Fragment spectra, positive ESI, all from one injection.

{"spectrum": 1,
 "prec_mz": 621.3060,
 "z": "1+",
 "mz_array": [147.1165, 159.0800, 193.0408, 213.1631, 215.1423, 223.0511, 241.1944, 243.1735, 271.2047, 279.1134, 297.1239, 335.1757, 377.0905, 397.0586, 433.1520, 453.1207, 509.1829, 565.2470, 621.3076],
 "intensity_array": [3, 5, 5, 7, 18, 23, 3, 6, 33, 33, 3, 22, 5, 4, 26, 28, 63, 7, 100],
 "assignment": ["C11H15+", "C11H11O+", "", "C16H21+", "C15H19O+", "C11H12O3P+", "C18H25+", "C17H23O+", "C19H27O+", "C15H20O3P+", "C15H22O4P+", "C19H28O3P+", "C15H23O7P2+", "C17H19O7P2+", "C19H31O7P2+", "C21H27O7P2+", "C25H35O7P2+", "C29H43O7P2+ (C4H8 lost)", "C33H51O7P2+ (precursor)"]}
Interpretation: Likely formula C33H50O7P2 ([M+H]+, ion C33H51O7P2+). Likely class: Benzene and substituted derivatives. Estimated probability 0.96. Retention time: 39.1 min.
Structure candidates for C33H50O7P2 [M+H]+, most likely first: CC(C)(C)c1ccc(OP2OCC3(CO2)COP(=O)(Oc2ccc(C(C)(C)C)cc2C(C)(C)C)OC3)c(C(C)(C)C)c1, p=0.30 | CC(C)(C)c1ccc(OP2(=O)OCC3(CO2)COP(=O)(c2ccc(C(C)(C)C)cc2C(C)(C)C)OC3)c(C(C)(C)C)c1 (in silico), p=0.04 | something else, p=0.66

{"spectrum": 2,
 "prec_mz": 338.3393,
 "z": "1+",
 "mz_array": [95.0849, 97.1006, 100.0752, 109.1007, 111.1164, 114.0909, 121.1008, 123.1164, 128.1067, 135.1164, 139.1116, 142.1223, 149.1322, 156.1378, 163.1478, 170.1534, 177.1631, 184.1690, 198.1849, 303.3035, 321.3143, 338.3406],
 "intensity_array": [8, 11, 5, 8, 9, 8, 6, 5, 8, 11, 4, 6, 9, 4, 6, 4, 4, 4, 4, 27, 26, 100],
 "assignment": ["", "C7H13+", "", "C8H13+", "C8H15+", "C6H12NO+", "C9H13+", "C9H15+", "C7H14NO+", "C10H15+", "C9H15O+", "C8H16NO+", "C11H17+", "C9H18NO+", "C12H19+", "C10H20NO+", "C13H21+", "C11H22NO+", "C12H24NO+", "C22H39+ (H2O + NH3 lost)", "C22H41O+ (NH3 lost)", "C22H44NO+ (precursor)"]}
Interpretation: [M+H]+ of FA 22:1 amide, C22H43NO; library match, given at the level the spectrum supports. The chain is known only by its carbons and double bonds. Retention time: 38.6 min.

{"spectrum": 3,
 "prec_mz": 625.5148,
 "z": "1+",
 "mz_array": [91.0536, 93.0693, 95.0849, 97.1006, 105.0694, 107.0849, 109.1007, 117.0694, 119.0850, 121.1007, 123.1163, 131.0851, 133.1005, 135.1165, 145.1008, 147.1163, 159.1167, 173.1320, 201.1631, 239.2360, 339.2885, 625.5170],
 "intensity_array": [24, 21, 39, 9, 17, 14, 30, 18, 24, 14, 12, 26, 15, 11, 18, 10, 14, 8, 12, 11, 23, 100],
 "assignment": ["C7H7+", "C7H9+", "C7H11+", "C7H13+", "C8H9+", "C8H11+", "C8H13+", "C9H9+", "C9H11+", "C9H13+", "C9H15+", "C10H11+", "C10H13+", "C10H15+", "C11H13+", "C11H15+", "C12H15+", "C13H17+", "C15H21+", "C16H31O+", "C21H39O3+", "C41H69O4+ (precursor)"]}
Interpretation: Likely formula C41H70O5 ([M+H-H2O]+, ion C41H69O4+). Estimated probability 0.98. Retention time: 45.4 min.

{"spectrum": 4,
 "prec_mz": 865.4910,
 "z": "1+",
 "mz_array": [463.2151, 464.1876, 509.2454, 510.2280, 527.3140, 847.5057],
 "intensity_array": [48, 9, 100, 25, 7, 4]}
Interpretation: No confident match or formula. Retention time: 42.2 min.

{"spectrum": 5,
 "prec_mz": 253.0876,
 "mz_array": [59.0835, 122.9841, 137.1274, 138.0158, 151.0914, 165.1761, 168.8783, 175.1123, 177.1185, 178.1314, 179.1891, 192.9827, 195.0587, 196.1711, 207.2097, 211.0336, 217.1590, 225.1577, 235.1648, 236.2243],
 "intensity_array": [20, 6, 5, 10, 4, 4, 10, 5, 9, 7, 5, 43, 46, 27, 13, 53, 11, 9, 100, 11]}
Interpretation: Not annotated. Retention time: 39.7 min.

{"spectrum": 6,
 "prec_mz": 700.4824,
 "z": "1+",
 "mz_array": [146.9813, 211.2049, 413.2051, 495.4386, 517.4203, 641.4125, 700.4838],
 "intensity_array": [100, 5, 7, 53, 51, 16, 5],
 "assignment": ["C2H5NaO4P+", "C14H27O+", "C19H35NaO6P+", "", "C31H58NaO4+", "", "C36H72NNaO8P+ (precursor)"]}
Interpretation: Lipid PC 28:0 (C36H72NO8P, [M+Na]+), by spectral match. Sum composition; the individual chains are not resolved. Retention time: 45.6 min.

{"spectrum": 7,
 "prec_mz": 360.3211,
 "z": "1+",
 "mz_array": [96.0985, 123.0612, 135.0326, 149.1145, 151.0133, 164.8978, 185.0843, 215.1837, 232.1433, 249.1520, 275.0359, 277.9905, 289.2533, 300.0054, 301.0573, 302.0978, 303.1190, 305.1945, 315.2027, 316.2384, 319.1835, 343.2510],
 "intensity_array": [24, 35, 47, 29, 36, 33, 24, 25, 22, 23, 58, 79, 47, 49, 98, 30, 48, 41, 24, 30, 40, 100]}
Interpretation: Unassigned. Retention time: 39.9 min.

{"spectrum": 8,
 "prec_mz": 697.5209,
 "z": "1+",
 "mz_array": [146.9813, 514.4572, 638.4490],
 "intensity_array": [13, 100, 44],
 "assignment": ["C2H5NaO4P+", "C32H61NNaO2+", "C34H66NNaO6P+ (C3H9N lost)"]}
Interpretation: [M+Na]+ of SM 32:1;O2, C37H75N2O6P. Estimated probability 0.97. Retention time: 44.5 min.

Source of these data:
Source: Homo sapiens
Instrument: LTQ Orbitrap Velos
Time: 12 hours
Material: Calu-3 2B4 cells
Treatment: MERS-CoV delta35 mutant infection
Method: lipidomics, positive mode
Title: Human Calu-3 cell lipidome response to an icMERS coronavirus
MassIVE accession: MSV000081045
